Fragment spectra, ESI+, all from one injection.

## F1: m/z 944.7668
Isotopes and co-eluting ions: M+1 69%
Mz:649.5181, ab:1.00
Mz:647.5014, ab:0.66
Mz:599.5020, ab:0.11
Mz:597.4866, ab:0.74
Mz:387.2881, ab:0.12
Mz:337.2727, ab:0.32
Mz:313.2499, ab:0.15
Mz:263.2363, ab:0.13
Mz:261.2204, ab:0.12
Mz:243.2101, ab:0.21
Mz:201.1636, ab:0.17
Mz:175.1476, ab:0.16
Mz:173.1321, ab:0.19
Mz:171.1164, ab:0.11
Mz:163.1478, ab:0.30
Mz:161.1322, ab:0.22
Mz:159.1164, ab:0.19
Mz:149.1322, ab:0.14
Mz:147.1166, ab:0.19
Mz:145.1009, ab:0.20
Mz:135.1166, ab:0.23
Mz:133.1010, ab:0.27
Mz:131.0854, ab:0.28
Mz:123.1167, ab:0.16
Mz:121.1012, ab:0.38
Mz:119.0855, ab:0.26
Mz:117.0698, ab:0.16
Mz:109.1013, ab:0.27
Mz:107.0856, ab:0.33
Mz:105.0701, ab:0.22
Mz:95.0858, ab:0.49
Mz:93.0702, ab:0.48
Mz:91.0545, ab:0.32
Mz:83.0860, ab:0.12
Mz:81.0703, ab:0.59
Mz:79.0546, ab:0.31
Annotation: Lipid: TG 58:10 (C61H98O6, [M+NH4]+). Retention 15.4 min. Energy setting: 25.
Annotated peaks: 79.0546 = C6H7+ | 81.0703 = C6H9+ | 83.0860 = C6H11+ | 91.0545 = C7H7+ | 93.0702 = C7H9+ | 95.0858 = C7H11+ | 105.0701 = C8H9+ | 107.0856 = C8H11+ | 109.1013 = C8H13+ | 117.0698 = C9H9+ | 119.0855 = C9H11+ | 121.1012 = C9H13+ | 123.1167 = C9H15+ | 131.0854 = C10H11+ | 133.1010 = C10H13+ | 135.1166 = C10H15+ | 145.1009 = C11H13+ | 147.1166 = C11H15+ | 149.1322 = C11H17+ | 159.1164 = C12H15+ | 161.1322 = C12H17+ | 163.1478 = C12H19+ | 171.1164 = C13H15+ | 173.1321 = C13H17+ | 175.1476 = C13H19+ | 201.1636 = C15H21+ | 243.2101 = C18H27+ | 263.2363 = C18H31O+ | 597.4866 = C39H65O4+ | 599.5020 = C39H67O4+ | 649.5181 = C43H69O4+

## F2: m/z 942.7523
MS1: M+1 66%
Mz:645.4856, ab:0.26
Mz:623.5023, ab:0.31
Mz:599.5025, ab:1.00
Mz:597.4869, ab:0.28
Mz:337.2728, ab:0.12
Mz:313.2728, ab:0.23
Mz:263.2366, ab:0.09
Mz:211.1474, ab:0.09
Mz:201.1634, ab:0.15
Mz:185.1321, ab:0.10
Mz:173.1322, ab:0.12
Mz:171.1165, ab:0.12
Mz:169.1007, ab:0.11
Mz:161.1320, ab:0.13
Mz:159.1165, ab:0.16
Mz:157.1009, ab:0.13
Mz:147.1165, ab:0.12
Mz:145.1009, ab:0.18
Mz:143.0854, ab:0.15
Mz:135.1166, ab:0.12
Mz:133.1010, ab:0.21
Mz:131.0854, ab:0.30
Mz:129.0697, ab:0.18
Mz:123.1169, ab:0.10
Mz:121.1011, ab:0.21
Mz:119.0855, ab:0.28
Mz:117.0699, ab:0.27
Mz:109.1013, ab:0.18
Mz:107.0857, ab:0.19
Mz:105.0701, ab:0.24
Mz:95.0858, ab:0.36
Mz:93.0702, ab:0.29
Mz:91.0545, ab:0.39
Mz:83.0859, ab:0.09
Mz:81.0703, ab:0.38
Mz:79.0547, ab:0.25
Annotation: Level 3: TG 58:11 | C61H96O6 | [M+NH4]+. Retention 15.4 min. Energy setting: 25.
Annotated peaks: 79.0547 = C6H7+ | 81.0703 = C6H9+ | 83.0859 = C6H11+ | 91.0545 = C7H7+ | 93.0702 = C7H9+ | 95.0858 = C7H11+ | 105.0701 = C8H9+ | 107.0857 = C8H11+ | 109.1013 = C8H13+ | 117.0699 = C9H9+ | 119.0855 = C9H11+ | 121.1011 = C9H13+ | 123.1169 = C9H15+ | 129.0697 = C10H9+ | 131.0854 = C10H11+ | 133.1010 = C10H13+ | 135.1166 = C10H15+ | 143.0854 = C11H11+ | 145.1009 = C11H13+ | 147.1165 = C11H15+ | 157.1009 = C12H13+ | 159.1165 = C12H15+ | 161.1320 = C12H17+ | 169.1007 = C13H13+ | 171.1165 = C13H15+ | 173.1322 = C13H17+ | 185.1321 = C14H17+ | 201.1634 = C15H21+ | 263.2366 = C18H31O+ | 313.2728 = C19H37O3+ | 337.2728 = C21H37O3+ | 597.4869 = C39H65O4+ | 599.5025 = C39H67O4+ | 623.5023 = C41H67O4+

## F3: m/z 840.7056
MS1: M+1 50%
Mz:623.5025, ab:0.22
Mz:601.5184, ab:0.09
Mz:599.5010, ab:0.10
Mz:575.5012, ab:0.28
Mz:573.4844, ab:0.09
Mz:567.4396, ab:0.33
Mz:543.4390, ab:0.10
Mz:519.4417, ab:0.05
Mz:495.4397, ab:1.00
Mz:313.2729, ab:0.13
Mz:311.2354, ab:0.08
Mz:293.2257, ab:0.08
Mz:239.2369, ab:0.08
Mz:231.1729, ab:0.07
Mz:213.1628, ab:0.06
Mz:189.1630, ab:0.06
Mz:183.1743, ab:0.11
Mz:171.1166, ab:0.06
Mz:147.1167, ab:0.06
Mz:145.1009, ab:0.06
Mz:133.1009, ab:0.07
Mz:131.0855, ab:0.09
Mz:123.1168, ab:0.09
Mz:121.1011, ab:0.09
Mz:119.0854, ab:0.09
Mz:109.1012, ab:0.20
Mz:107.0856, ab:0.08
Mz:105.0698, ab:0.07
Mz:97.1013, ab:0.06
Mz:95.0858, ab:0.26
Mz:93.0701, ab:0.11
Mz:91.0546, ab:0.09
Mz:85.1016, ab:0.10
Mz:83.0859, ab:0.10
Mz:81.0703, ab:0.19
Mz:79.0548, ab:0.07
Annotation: Level 3: TG 50:6 | C53H90O6 | [M+NH4]+. Sum composition; the individual chains are not resolved. Retention 15.4 min. Energy setting: 25.
Annotated peaks: 79.0548 = C6H7+ | 81.0703 = C6H9+ | 83.0859 = C6H11+ | 85.1016 = C6H13+ | 91.0546 = C7H7+ | 93.0701 = C7H9+ | 95.0858 = C7H11+ | 97.1013 = C7H13+ | 105.0698 = C8H9+ | 107.0856 = C8H11+ | 109.1012 = C8H13+ | 119.0854 = C9H11+ | 121.1011 = C9H13+ | 123.1168 = C9H15+ | 131.0855 = C10H11+ | 133.1009 = C10H13+ | 145.1009 = C11H13+ | 147.1167 = C11H15+ | 171.1166 = C13H15+ | 183.1743 = C12H23O+ | 239.2369 = C16H31O+ | 293.2257 = C22H29+ | 313.2729 = C19H37O3+ | 495.4397 = C31H59O4+ | 519.4417 = C33H59O4+ | 567.4396 = C37H59O4+ | 601.5184 = C39H69O4+ | 623.5025 = C41H67O4+

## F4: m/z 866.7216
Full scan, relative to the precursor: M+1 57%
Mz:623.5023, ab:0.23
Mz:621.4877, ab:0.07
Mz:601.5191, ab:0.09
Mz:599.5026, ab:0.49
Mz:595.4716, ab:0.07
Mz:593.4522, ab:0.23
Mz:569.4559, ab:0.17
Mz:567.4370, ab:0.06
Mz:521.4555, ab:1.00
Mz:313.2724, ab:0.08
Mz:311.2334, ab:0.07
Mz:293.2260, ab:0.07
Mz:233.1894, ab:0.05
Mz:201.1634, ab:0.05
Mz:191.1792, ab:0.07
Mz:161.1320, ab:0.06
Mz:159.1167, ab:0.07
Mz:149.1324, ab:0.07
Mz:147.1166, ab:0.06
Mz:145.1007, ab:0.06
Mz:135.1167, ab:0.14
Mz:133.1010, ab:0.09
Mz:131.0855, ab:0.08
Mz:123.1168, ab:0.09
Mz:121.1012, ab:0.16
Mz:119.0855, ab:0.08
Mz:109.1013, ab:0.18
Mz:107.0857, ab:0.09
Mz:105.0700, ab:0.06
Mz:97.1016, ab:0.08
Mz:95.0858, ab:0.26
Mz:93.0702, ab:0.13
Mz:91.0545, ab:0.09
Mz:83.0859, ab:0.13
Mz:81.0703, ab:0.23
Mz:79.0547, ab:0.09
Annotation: Lipid: TG 52:7 (C55H92O6, [M+NH4]+). Only the total of carbons and double bonds is known. Retention 15.4 min. Energy setting: 25.
Annotated peaks: 79.0547 = C6H7+ | 81.0703 = C6H9+ | 83.0859 = C6H11+ | 91.0545 = C7H7+ | 93.0702 = C7H9+ | 95.0858 = C7H11+ | 97.1016 = C7H13+ | 105.0700 = C8H9+ | 107.0857 = C8H11+ | 109.1013 = C8H13+ | 119.0855 = C9H11+ | 121.1012 = C9H13+ | 123.1168 = C9H15+ | 131.0855 = C10H11+ | 133.1010 = C10H13+ | 135.1167 = C10H15+ | 145.1007 = C11H13+ | 147.1166 = C11H15+ | 149.1324 = C11H17+ | 159.1167 = C12H15+ | 161.1320 = C12H17+ | 191.1792 = C14H23+ | 201.1634 = C15H21+ | 233.1894 = C16H25O+ | 293.2260 = C22H29+ | 521.4555 = C33H61O4+ | 569.4559 = C37H61O4+ | 595.4716 = C39H63O4+ | 599.5026 = C39H67O4+ | 601.5191 = C39H69O4+ | 621.4877 = C41H65O4+ | 623.5023 = C41H67O4+

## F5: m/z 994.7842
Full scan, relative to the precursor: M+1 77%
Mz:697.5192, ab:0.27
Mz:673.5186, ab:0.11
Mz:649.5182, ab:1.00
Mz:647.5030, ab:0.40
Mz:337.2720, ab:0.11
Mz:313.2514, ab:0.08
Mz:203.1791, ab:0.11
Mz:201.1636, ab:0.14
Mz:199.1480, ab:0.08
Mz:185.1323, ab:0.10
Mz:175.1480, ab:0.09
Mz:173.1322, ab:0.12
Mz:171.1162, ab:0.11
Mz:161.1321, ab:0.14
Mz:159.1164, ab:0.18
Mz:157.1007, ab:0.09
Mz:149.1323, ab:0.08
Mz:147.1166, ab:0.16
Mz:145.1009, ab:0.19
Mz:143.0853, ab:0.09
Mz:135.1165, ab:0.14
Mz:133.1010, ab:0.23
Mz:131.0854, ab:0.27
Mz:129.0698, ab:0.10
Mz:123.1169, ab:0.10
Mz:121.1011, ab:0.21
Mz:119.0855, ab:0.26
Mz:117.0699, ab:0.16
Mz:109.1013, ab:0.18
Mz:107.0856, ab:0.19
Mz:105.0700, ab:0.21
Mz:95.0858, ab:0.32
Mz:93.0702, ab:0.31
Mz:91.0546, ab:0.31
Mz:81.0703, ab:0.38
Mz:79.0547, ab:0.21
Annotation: Level 3: TG 62:13 | C65H100O6 | [M+NH4]+. Sum composition; the individual chains are not resolved. Retention 15.4 min. Energy setting: 25.
Annotated peaks: 79.0547 = C6H7+ | 81.0703 = C6H9+ | 91.0546 = C7H7+ | 93.0702 = C7H9+ | 95.0858 = C7H11+ | 105.0700 = C8H9+ | 107.0856 = C8H11+ | 109.1013 = C8H13+ | 117.0699 = C9H9+ | 119.0855 = C9H11+ | 121.1011 = C9H13+ | 123.1169 = C9H15+ | 129.0698 = C10H9+ | 131.0854 = C10H11+ | 133.1010 = C10H13+ | 135.1165 = C10H15+ | 143.0853 = C11H11+ | 145.1009 = C11H13+ | 147.1166 = C11H15+ | 149.1323 = C11H17+ | 157.1007 = C12H13+ | 159.1164 = C12H15+ | 161.1321 = C12H17+ | 171.1162 = C13H15+ | 173.1322 = C13H17+ | 175.1480 = C13H19+ | 185.1323 = C14H17+ | 199.1480 = C15H19+ | 201.1636 = C15H21+ | 203.1791 = C15H23+ | 647.5030 = C43H67O4+ | 649.5182 = C43H69O4+ | 673.5186 = C45H69O4+ | 697.5192 = C47H69O4+

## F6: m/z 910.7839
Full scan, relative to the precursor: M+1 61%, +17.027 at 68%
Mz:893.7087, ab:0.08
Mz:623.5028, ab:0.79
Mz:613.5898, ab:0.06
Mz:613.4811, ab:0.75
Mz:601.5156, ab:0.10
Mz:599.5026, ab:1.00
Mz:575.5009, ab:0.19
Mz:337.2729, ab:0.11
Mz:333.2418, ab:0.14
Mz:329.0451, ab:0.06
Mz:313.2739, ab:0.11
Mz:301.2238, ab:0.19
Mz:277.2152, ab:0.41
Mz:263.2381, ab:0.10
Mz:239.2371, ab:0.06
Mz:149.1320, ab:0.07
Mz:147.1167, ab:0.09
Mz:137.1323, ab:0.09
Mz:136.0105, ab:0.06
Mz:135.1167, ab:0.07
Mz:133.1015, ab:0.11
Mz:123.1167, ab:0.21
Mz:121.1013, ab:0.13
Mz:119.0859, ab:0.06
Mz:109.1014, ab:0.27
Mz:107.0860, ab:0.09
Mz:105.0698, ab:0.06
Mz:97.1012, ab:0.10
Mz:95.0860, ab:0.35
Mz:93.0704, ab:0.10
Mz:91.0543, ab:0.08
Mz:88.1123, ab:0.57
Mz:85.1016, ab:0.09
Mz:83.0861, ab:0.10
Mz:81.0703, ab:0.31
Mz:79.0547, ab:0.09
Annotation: The ion is C58H104NO6+. Likely class: Glycerolipids. Retention 15.4 min. Energy setting: 25.
Annotated peaks: 79.0547 = C6H7+ | 81.0703 = C6H9+ | 83.0861 = C6H11+ | 85.1016 = C6H13+ | 91.0543 = C7H7+ | 93.0704 = C7H9+ | 95.0860 = C7H11+ | 97.1012 = C7H13+ | 105.0698 = C8H9+ | 107.0860 = C8H11+ | 109.1014 = C8H13+ | 119.0859 = C9H11+ | 121.1013 = C9H13+ | 123.1167 = C9H15+ | 133.1015 = C10H13+ | 135.1167 = C10H15+ | 137.1323 = C10H17+ | 147.1167 = C11H15+ | 149.1320 = C11H17+ | 239.2371 = C16H31O+ | 263.2381 = C18H31O+ | 313.2739 = C19H37O3+ | 333.2418 = C21H33O3+ | 337.2729 = C21H37O3+ | 599.5026 = C39H67O4+ | 613.4811 = C39H65O5+ | 623.5028 = C41H67O4+

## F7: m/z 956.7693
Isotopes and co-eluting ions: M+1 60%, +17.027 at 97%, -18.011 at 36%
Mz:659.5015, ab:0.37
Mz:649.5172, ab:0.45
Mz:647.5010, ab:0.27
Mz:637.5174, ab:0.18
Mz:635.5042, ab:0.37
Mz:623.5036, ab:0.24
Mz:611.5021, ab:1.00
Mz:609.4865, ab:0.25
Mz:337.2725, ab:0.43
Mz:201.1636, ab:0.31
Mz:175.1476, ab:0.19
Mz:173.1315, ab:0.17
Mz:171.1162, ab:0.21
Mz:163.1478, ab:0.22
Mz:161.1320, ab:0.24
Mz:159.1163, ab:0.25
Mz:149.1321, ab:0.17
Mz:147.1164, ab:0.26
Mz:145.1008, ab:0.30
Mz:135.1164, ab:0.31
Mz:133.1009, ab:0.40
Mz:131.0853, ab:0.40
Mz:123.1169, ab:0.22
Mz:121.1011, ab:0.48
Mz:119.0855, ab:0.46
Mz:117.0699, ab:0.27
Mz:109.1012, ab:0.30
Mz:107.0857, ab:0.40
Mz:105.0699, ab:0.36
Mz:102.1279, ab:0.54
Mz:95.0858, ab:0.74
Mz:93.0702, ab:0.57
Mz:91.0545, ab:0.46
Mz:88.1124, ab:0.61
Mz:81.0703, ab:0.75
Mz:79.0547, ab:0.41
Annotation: The ion is C62H102NO6+. Likely class: Glycerolipids. Retention 15.4 min. Energy setting: 25.
Annotated peaks: 79.0547 = C6H7+ | 81.0703 = C6H9+ | 91.0545 = C7H7+ | 93.0702 = C7H9+ | 95.0858 = C7H11+ | 105.0699 = C8H9+ | 107.0857 = C8H11+ | 109.1012 = C8H13+ | 117.0699 = C9H9+ | 119.0855 = C9H11+ | 121.1011 = C9H13+ | 123.1169 = C9H15+ | 131.0853 = C10H11+ | 133.1009 = C10H13+ | 135.1164 = C10H15+ | 145.1008 = C11H13+ | 147.1164 = C11H15+ | 149.1321 = C11H17+ | 159.1163 = C12H15+ | 161.1320 = C12H17+ | 163.1478 = C12H19+ | 171.1162 = C13H15+ | 175.1476 = C13H19+ | 201.1636 = C15H21+ | 609.4865 = C40H65O4+ | 611.5021 = C40H67O4+ | 623.5036 = C41H67O4+ | 635.5042 = C42H67O4+ | 637.5174 = C42H69O4+ | 649.5172 = C43H69O4+ | 659.5015 = C44H67O4+

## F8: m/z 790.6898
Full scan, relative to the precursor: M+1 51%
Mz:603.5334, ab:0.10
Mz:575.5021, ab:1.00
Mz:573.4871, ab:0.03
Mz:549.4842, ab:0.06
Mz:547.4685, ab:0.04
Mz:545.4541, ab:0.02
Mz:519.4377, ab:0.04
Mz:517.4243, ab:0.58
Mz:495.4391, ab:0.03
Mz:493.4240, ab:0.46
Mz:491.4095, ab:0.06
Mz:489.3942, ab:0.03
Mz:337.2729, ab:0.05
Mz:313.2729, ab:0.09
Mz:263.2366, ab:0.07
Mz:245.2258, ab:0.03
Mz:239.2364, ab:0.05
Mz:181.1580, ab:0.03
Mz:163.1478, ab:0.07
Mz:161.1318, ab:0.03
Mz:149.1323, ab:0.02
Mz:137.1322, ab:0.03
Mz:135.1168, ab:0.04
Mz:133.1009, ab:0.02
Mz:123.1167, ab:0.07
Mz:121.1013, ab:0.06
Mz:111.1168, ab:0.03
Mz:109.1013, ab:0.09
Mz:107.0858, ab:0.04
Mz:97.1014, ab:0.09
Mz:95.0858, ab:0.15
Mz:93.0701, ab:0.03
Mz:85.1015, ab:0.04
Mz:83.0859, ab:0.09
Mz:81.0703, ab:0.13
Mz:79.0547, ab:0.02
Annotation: Lipid: TG 46:3 (C49H88O6, [M+NH4]+). Retention 15.4 min. Energy setting: 25.
Annotated peaks: 81.0703 = C6H9+ | 83.0859 = C6H11+ | 95.0858 = C7H11+ | 97.1014 = C7H13+ | 107.0858 = C8H11+ | 109.1013 = C8H13+ | 121.1013 = C9H13+ | 123.1167 = C9H15+ | 163.1478 = C12H19+ | 239.2364 = C16H31O+ | 263.2366 = C18H31O+ | 313.2729 = C19H37O3+ | 337.2729 = C21H37O3+ | 491.4095 = C31H55O4+ | 493.4240 = C31H57O4+ | 517.4243 = C33H57O4+ | 575.5021 = C37H67O4+ | 603.5334 = C39H71O4+ (C10H21NO2 lost)

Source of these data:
Organism or sample type: Mus musculus
Acquired on: Thermo Q Exactive Plus Orbitrap
Sample metadata: genotype: wild type; material: liver; treatment: 24 h fasting, no NAC; method: positive mode, reversed phase C18; chromatography: Reversed phase; ACQUITY UPLC CSH C18 (100 x 2.1mm,1.7um)
Title: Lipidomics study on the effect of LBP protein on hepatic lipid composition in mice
